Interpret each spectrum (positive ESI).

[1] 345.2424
105.0699;315 <C8H9+>
121.1012;280 <C9H13+>
133.1010;368 <C10H13+>
135.1165;223 <C10H15+>
145.1011;223 <C11H13+>
147.1167;267 <C11H15+>
159.1169;766 <C12H15+>
253.1949;754 <C19H25+>
271.2053;361 <C19H27O+>
281.2258;266 <C21H29+>
299.2362;284 <C21H31O+>
309.2206;283 <C22H29O+>
327.2316;999 <C22H31O2+>
345.2422;976 <C22H33O3+ (precursor)>
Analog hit: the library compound | CC1(C(=O)O)CCCC2(C)C1CCC13CC(CCC21)C1(CO)OC31 | [M+H-H2O]+ | delta +28.0313 | +C2H4. Ion formula C22H33O3+. Treat the relationship as a lead only. Elutes at 249 s.

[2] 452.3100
50.0166;44
58.9554;40
60.9710;47
95.0607;61 <C5H7N2+>
108.9023;51
110.0713;593 <C5H8N3+>
110.8677;46
156.0770;349 <C6H10N3O2+>
157.1010;60 <C12H13+>
288.9147;56
344.7176;67
406.3068;100 <C23H40N3O3+>
408.2061;56
452.3114;999 <C24H42N3O5+ (precursor)>
C24H42N3O5+; most likely C24H41N3O5 as [M+H]+. No structure assigned. Confidence 0.95. Elutes at 249 s.
Chance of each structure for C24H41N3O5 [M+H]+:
  O=C(O)CCCCCCCCCCCCCCCCC(=O)NC(Cc1cnc[nH]1)C(=O)O (in silico), p=0.13
  O=C(CCCCCCCC1OC1CCCCCCCCO)NC(Cc1cnc[nH]1)C(=O)O (in silico), p=0.06
  something else, p=0.81

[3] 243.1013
79.0542;11 <C6H7+>
105.0699;117 <C8H9+>
107.0491;505 <C7H7O+ hydroxybenzyl>
108.0523;24
121.0650;24 <C8H9O+>
123.0440;797 <C7H7O2+>
124.0474;33
133.0647;999 <C9H9O+>
134.0681;56
137.0595;27 <C8H9O2+>
149.0598;51 <C9H9O2+>
243.1015;83 <C15H15O3+ (precursor)>
Putatively Equol (C15H14O3, [M+H]+): c1(C2COc3cc(O)ccc3C2)ccc(O)cc1. Elutes at 249 s.

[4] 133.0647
53.0390;9
55.0184;12
72.9373;11
79.0545;49 <C6H7+>
88.0218;7
89.0013;7
91.0541;46 <C7H7+>
103.0541;25 <C8H7+>
105.0698;619 <C8H9+>
106.0734;26
113.9637;7
115.0542;10
133.0647;999 <C9H9O+ (precursor)>
Composition C9H9O+; not identified further. Confidence 1.00. Elutes at 249 s.

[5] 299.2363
81.0699;84 <C6H9+>
95.0854;101 <C7H11+>
107.0490;321 <C7H7O+>
133.0647;259 <C9H9O+>
135.1166;72 <C10H15+>
147.1166;76 <C11H15+>
159.1168;108 <C12H15+>
185.1329;67 <C14H17+>
231.9111;64
235.8260;65
271.2417;75 <C20H31+>
281.2265;398 <C21H29+>
290.0818;69
299.2360;999 <C21H31O+ (precursor)>
Composition C21H31O+; not identified further. Likely class: Steroids and steroid derivatives. Confidence 1.00. Elutes at 250 s.

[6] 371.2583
95.0855;50 <C7H11+>
101.0596;85 <C5H9O2+>
107.0855;54 <C8H11+>
121.1014;51 <C9H13+>
145.1010;114 <C11H13+>
147.1167;54 <C11H15+>
157.1014;110 <C12H13+>
159.1168;153 <C12H15+>
183.1169;46 <C14H15+>
253.1943;96 <C19H25+>
335.2365;96 <C24H31O+>
353.2472;464 <C24H33O2+>
354.2521;50
371.2581;999 <C24H35O3+ (precursor)>
Composition C24H35O3+; not identified further. Likely class: Steroids and steroid derivatives. Confidence 1.00. Elutes at 253 s.

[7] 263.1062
91.0542;17
107.0491;19 <C7H7O+>
119.0492;44 <C8H7O+>
135.0440;91 <C8H7O2+>
169.0649;39 <C12H9O+>
217.1025;74
220.0875;20
233.0957;45 <C17H13O+>
235.1118;110 <C17H15O+>
245.0961;456 <C18H13O+>
246.0993;63
248.0838;122 <C17H12O2+•>
261.0902;52
263.1064;999 <C18H15O2+ (precursor)>
Composition C18H15O2+; not identified further. Confidence 1.00. Elutes at 255 s.

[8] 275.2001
67.0545;108 <C5H7+>
81.0699;154 <C6H9+>
91.0543;189 <C7H7+>
93.0698;117 <C7H9+>
95.0855;104 <C7H11+>
105.0698;138 <C8H9+>
119.0854;212 <C9H11+>
121.1012;124 <C9H13+>
133.1010;281 <C10H13+>
135.0803;129 <C9H11O+>
147.1167;175 <C11H15+>
149.0959;143 <C10H13O+>
257.1895;147 <C18H25O+>
275.2003;999 <C18H27O2+ (precursor)>
Composition C18H27O2+; not identified further. Likely class: Fatty Acyls. Confidence 1.00. Elutes at 257 s.

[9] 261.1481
99.0440;390 <C5H7O2+>
101.0596;214 <C5H9O2+>
133.1011;247 <C10H13+>
147.0803;217 <C10H11O+>
159.0802;224 <C11H11O+>
173.0957;141 <C12H13O+>
173.1320;141 <C13H17+>
197.1322;156 <C15H17+>
199.1116;287 <C14H15O+>
201.1271;205 <C14H17O+>
215.1430;486 <C15H19O+>
225.1272;179 <C16H17O+>
243.1378;999 <C16H19O2+>
261.1482;749 <C16H21O3+ (precursor)>
C16H21O3+; most likely C16H20O3 as [M+H]+. No structure assigned. Confidence 0.81. Elutes at 257 s.
Chance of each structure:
  CC(O)C=CC1C=CC(=O)C1=CCCCCCC(=O)O as [M+H-H2O]+, p=0.07
  CC=CCC1C=CC(=O)C1=CCC1CCCC(=O)O1 as [M+H]+, p=0.05
  something else, p=0.88

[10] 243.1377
105.0699;107 <C8H9+>
107.0490;225 <C7H7O+>
123.0439;968 <C7H7O2+>
133.0647;999 <C9H9O+>
136.0701;23
137.8797;20
158.8967;27
164.8264;22
183.1174;31
199.1113;97 <C14H15O+>
213.2328;21
215.1432;36
243.1386;224 <C16H19O2+ (precursor)>
Composition C16H19O2+; not identified further. Confidence 1.00. Elutes at 257 s.

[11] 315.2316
81.0701;81 <C6H9+>
93.0700;74 <C7H9+>
95.0856;144 <C7H11+>
107.0853;131 <C8H11+>
121.1012;70 <C9H13+>
133.1015;62 <C10H13+>
135.1169;150 <C10H15+>
145.1010;128 <C11H13+>
147.1166;78 <C11H15+>
149.1324;140 <C11H17+>
159.1170;172 <C12H15+>
279.2105;166 <C21H27+>
297.2211;240 <C21H29O+>
315.2315;999 <C21H31O2+ (precursor)>
Composition C21H31O2+; not identified further. Likely class: Steroids and steroid derivatives. Confidence 1.00. Elutes at 259 s.

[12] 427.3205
105.0702;359 <C8H9+>
107.0854;317 <C8H11+>
109.1014;280 <C8H13+>
116.9724;256
119.0858;275 <C9H11+>
121.1010;511 <C9H13+>
133.1009;334 <C10H13+>
135.1170;299 <C10H15+>
145.1011;347 <C11H13+>
159.1167;999 <C12H15+>
161.1325;491 <C12H17+>
199.1490;383 <C15H19+>
201.1293;265
427.3205;685 <C28H43O3+ (precursor)>
Composition C28H43O3+; not identified further. Confidence 0.92. Elutes at 260 s.

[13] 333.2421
81.0700;84 <C6H9+>
93.0698;123 <C7H9+>
95.0855;113 <C7H11+>
105.0699;84 <C8H9+>
107.0856;105 <C8H11+>
121.1011;106 <C9H13+>
133.1010;55 <C10H13+>
135.1167;180 <C10H15+>
147.1169;123 <C11H15+>
149.1326;243 <C11H17+>
161.1320;125 <C12H17+>
279.2110;157 <C21H27+>
297.2215;162 <C21H29O+>
333.2420;999 <C21H33O3+ (precursor)>
C21H33O3+; most likely C21H32O3 as [M+H]+. No structure assigned. Confidence 0.86. Elutes at 262 s.
Chance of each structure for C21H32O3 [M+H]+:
  oxymetholone, CC12CC(=CO)C(=O)CC1CCC1C2CCC2(C)C1CCC2(C)O, p=0.12
  Alfaxalone, CC(=O)C1CCC2C3CCC4CC(O)CCC4(C)C3C(=O)CC12C, p=0.04
  CC(=O)C1=CCC2C3CCC4CC(O)C(O)CC4(C)C3CCC12C, p=0.03
  CC12CCC3C(CCC4CC(O)CCC43C)C1CC=C2C(=O)CO (in silico), p=0.03
  something else, p=0.78

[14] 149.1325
55.0547;37 <C4H7+>
67.0546;63 <C5H7+>
69.0703;98 <C5H9+>
79.0543;131 <C6H7+>
81.0700;256 <C6H9+>
91.0541;50 <C7H7+>
93.0700;590 <C7H9+>
94.0733;20
95.0857;49 <C7H11+>
107.0855;490 <C8H11+>
108.0890;37
121.0648;162
121.1012;330 <C9H13+>
149.1326;999 <C11H17+ (precursor)>
Composition C11H17+; not identified further. Confidence 1.00. Elutes at 265 s.

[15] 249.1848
67.0545;162 <C5H7+>
79.0544;239 <C6H7+>
91.0542;129 <C7H7+>
93.0699;379 <C7H9+>
95.0851;139 <C7H11+>
107.0855;219 <C8H11+>
119.0855;134 <C9H11+>
121.1011;838 <C9H13+>
133.1012;157 <C10H13+>
135.1165;293 <C10H15+>
137.0963;174 <C9H13O+>
147.1167;125 <C11H15+>
149.0959;139 <C10H13O+>
249.1848;999 <C16H25O2+ (precursor)>
Composition C16H25O2+; not identified further. Confidence 1.00. Elutes at 267 s.

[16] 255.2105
81.0699;36 <C6H9+>
105.0698;100 <C8H9+>
107.0856;57 <C8H11+>
119.0856;27 <C9H11+>
133.1015;26 <C10H13+>
145.1010;81 <C11H13+>
147.1171;92 <C11H15+>
157.1016;31 <C12H13+>
159.1164;191 <C12H15+>
161.1324;87 <C12H17+>
173.1323;87 <C13H17+>
199.1479;68 <C15H19+>
224.1249;28
255.2103;999 <C19H27+ (precursor)>
Composition C19H27+; not identified further. Likely class: Steroids and steroid derivatives. Confidence 1.00. Elutes at 270 s.
Chance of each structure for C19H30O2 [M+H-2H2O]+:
  CC12C=CCC1C1C(O)CC3CC(O)CCC3(C)C1CC2, p=0.10
  something else, p=0.90

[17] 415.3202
67.0546;85 <C5H7+>
69.0702;84 <C5H9+>
95.0852;89 <C7H11+>
107.0855;95 <C8H11+>
109.1008;184 <C8H13+>
130.1226;79
145.1011;178 <C11H13+>
159.1175;85 <C12H15+>
230.1212;223
253.1954;179 <C19H25+>
374.2397;98
379.3009;243
397.3097;433 <C27H41O2+>
415.3214;999 <C27H43O3+ (precursor)>
Composition C27H43O3+; not identified further. Confidence 1.00. Elutes at 270 s.
Chance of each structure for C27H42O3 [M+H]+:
  CC1CCC2(OC1)OC1CC3C4CC=C5CC(O)CCC5(C)C4CCC3C1(C)C2C, p=0.05
  Pseudodiosgenin, CC1=C(CCC(C)CO)OC2CC3C4CC=C5CC(O)CCC5(C)C4CCC3(C)C12, p=0.05
  something else, p=0.90

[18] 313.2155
85.0652;112 <C5H9O+>
95.0858;149 <C7H11+>
119.0854;760 <C9H11+>
133.1013;567 <C10H13+>
145.1012;337 <C11H13+>
157.1014;439 <C12H13+>
159.1167;278 <C12H15+>
171.1168;690 <C13H15+>
173.1316;221 <C13H17+>
185.1322;247 <C14H17+>
199.1487;233 <C15H19+>
213.1638;115 <C16H21+>
277.1952;116 <C21H25+>
313.2159;999 <C21H29O2+ (precursor)>
Best ion formula, uncertain: C21H29O2+. Confidence 0.81. Elutes at 271 s.

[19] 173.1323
81.0700;17 <C6H9+>
91.0541;16 <C7H7+>
93.0699;13 <C7H9+>
105.0697;37 <C8H9+>
117.0700;82 <C9H9+>
119.0856;36 <C9H11+>
131.0854;298 <C10H11+>
143.0849;15 <C11H11+>
144.0931;13
145.1012;174 <C11H13+>
149.9408;13
150.0141;14
158.1090;112 <C12H14+•>
173.1324;999 <C13H17+ (precursor)>
Composition C13H17+; not identified further. Confidence 1.00. Elutes at 271 s.

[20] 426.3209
95.0853;82 <C7H11+>
107.0854;84 <C8H11+>
119.0854;93 <C9H11+>
145.1013;106 <C11H13+>
147.1167;110 <C11H15+>
159.1169;217 <C12H15+>
161.1322;141 <C12H17+>
173.1325;87 <C13H17+>
319.2419;82
337.2525;395 <C24H33O+>
355.2629;999 <C24H35O2+>
356.2664;152
373.2735;345 <C24H37O3+>
426.3155;82
[M+NH4]+ of C24H40O5. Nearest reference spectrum cholic acid, CC(CCC(=O)O)C1CCC2C3C(O)CC4CC(O)CCC4(C)C3CC(O)C12C; the fit is partial, so an isomer is as likely. Elutes at 271 s.

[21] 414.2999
76.0395;708 <C2H6NO2+>
81.0700;578 <C6H9+>
107.0855;299 <C8H11+>
121.1012;314 <C9H13+>
135.1167;321 <C10H15+>
147.1165;310 <C11H15+>
158.0810;406 <C7H12NO3+>
159.1169;308 <C12H15+>
161.1324;614 <C12H17+>
175.1481;410 <C13H19+>
201.1634;406 <C15H21+>
321.2571;420 <C24H33+>
339.2693;487
414.3004;999 <C26H40NO3+ (precursor)>
Neutral formula C26H43NO5 ([M+H-2H2O]+); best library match Glycoursodeoxycholic acid, SMILES CC(CCC(=O)NCC(=O)O)C1CCC2C3C(O)CC4CC(O)CCC4(C)C3CCC12C. The spectrum does not separate it from glycodeoxycholic acid (CC(CCC(=O)NCC(=O)O)C1CCC2C3CCC4CC(O)CCC4(C)C3CC(O)C12C). Elutes at 273 s.

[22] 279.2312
67.0545;887 <C5H7+>
69.0701;204 <C5H9+>
79.0542;171 <C6H7+>
81.0700;999 <C6H9+>
85.1014;99 <C6H13+>
95.0855;932 <C7H11+>
107.0853;207 <C8H11+>
109.1013;396 <C8H13+>
113.0959;168 <C7H13O+>
121.1012;167 <C9H13+>
123.1166;169 <C9H15+>
137.1322;214 <C10H17+>
149.1327;206 <C11H17+>
279.2323;662 <C18H31O2+ (precursor)>
Composition C18H31O2+; not identified further. Likely class: Fatty Acyls. Confidence 1.00. Elutes at 274 s.

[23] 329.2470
81.0699;193 <C6H9+>
107.0853;186 <C8H11+>
109.1013;208 <C8H13+>
119.0853;222 <C9H11+>
121.1009;233 <C9H13+>
133.1011;190 <C10H13+>
135.1166;302 <C10H15+>
145.1010;239 <C11H13+>
147.1166;358 <C11H15+>
161.1326;475 <C12H17+>
173.1323;311 <C13H17+>
175.1478;300 <C13H19+>
255.2105;999 <C19H27+>
329.2472;897 <C22H33O2+ (precursor)>
Composition C22H33O2+; not identified further. Likely class: Steroids and steroid derivatives. Confidence 1.00. Elutes at 274 s.

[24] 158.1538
57.0703;102 <C4H9+>
76.9332;17
102.0913;391 <C5H12NO+>
103.0949;15
116.1067;16 <C6H14NO+>
117.0705;7
117.9593;43
131.0854;14
135.9700;18
144.0938;7
158.1540;999 <C9H20NO+ (precursor)>
C9H20NO+; most likely C9H19NO as [M+H]+. No structure assigned. Confidence 0.98. Elutes at 276 s.

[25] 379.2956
67.0546;184 <C5H7+>
72.0810;688 <C4H10N+>
81.0700;108 <C6H9+>
147.0805;155 <C10H11O+>
151.0753;101 <C9H11O2+>
163.0753;115 <C10H11O2+>
175.0755;165 <C11H11O2+>
245.1898;135 <C17H25O+>
273.1840;103
290.2117;135 <C18H28NO2+>
344.2587;612 <C22H34NO2+>
361.2850;999 <C22H37N2O2+>
362.2888;150
379.2964;248 <C22H39N2O3+ (precursor)>
C22H39N2O3+; most likely C22H38N2O3 as [M+H]+. No structure assigned. Confidence 0.90. Elutes at 276 s.

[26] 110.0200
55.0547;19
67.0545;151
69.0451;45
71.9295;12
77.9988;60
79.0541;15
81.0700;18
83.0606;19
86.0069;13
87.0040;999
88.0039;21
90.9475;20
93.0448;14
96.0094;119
No annotation. Elutes at 278 s.

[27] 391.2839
81.0699;184 <C6H9+>
105.0698;234 <C8H9+>
133.1012;169 <C10H13+>
145.1009;203 <C11H13+>
147.1167;149 <C11H15+>
159.1166;537 <C12H15+>
161.1322;183 <C12H17+>
173.1325;145 <C13H17+>
199.1476;148 <C15H19+>
213.1637;150 <C16H21+>
337.2523;258 <C24H33O+>
355.2628;999 <C24H35O2+>
356.2660;165
373.2726;372 <C24H37O3+>
C24H39O4+; most likely C24H38O4 as [M+H]+. No structure assigned. Confidence 0.81. Elutes at 280 s.
Chance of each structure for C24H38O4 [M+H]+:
  CC(CCC(=O)O)C1CCC2C3CC(=O)C4CC(O)CCC4(C)C3CCC12C, p=0.09
  3beta,7beta-Dihydroxychol-5-en-24-oic Acid, CC(CCC(=O)O)C1CCC2C3C(O)C=C4CC(O)CCC4(C)C3CCC12C, p=0.05
  something else, p=0.86

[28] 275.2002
79.0543;57 <C6H7+>
81.0702;157 <C6H9+>
91.0543;261 <C7H7+>
95.0856;148 <C7H11+>
105.0700;231 <C8H9+>
119.0858;241 <C9H11+>
121.1020;73 <C9H13+>
131.0858;170 <C10H11+>
133.1015;293 <C10H13+>
145.1015;71 <C11H13+>
147.1171;206 <C11H15+>
161.1322;79 <C12H17+>
257.1909;65 <C18H25O+>
275.2005;999 <C18H27O2+ (precursor)>
Composition C18H27O2+; not identified further. Confidence 1.00. Elutes at 285 s.

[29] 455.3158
95.0856;333 <C7H11+>
97.0648;956 <C6H9O+>
119.0856;420 <C9H11+>
133.1013;315 <C10H13+>
145.1012;414 <C11H13+>
147.1171;379 <C11H15+>
159.1168;663 <C12H15+>
161.1325;515 <C12H17+>
173.1326;612 <C13H17+>
175.1482;326 <C13H19+>
187.1482;322 <C14H19+>
199.1477;457 <C15H19+>
437.3076;363
455.3169;999 <C29H43O4+ (precursor)>
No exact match. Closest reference: enoxolone, CC1(C(=O)O)CCC2(C)CCC3(C)C(=CC(=O)C4C5(C)CCC(O)C(C)(C)C5CCC43C)C2C1 ([M+H-H2O]+ 453.3363), shifted by +1.9793 (+O -CH2). Ion formula C29H43O4+. The scaffold is a hypothesis. Elutes at 287 s.

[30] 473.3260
97.0648;999 <C6H9O+>
107.0855;301 <C8H11+>
119.0857;401 <C9H11+>
121.1011;277 <C9H13+>
133.1011;434 <C10H13+>
159.1168;599 <C12H15+>
161.1326;599 <C12H17+>
173.1329;452 <C13H17+>
199.1483;404 <C15H19+>
201.1631;267 <C15H21+>
397.2731;492
437.3054;282 <C29H41O3+>
455.3158;426 <C29H43O4+>
473.3273;496 <C29H45O5+ (precursor)>
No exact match. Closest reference: Asiatic Acid, CC1CCC2(C(=O)O)CCC3(C)C(=CCC4C5(C)CC(O)C(O)C(C)(CO)C5CCC43C)C2C1C ([M+H-H2O]+ 471.3469), shifted by +1.9793 (+O -CH2). That gives C29H45O5+. The formula is firmer than the structure. Elutes at 289 s.

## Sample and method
Organism: Rattus
Acquired on: Q Exactive
Preparation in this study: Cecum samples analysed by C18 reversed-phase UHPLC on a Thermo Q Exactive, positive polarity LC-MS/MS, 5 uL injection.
Material: cecum
Method: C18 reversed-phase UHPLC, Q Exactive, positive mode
Study: SEED - Rat Cecum
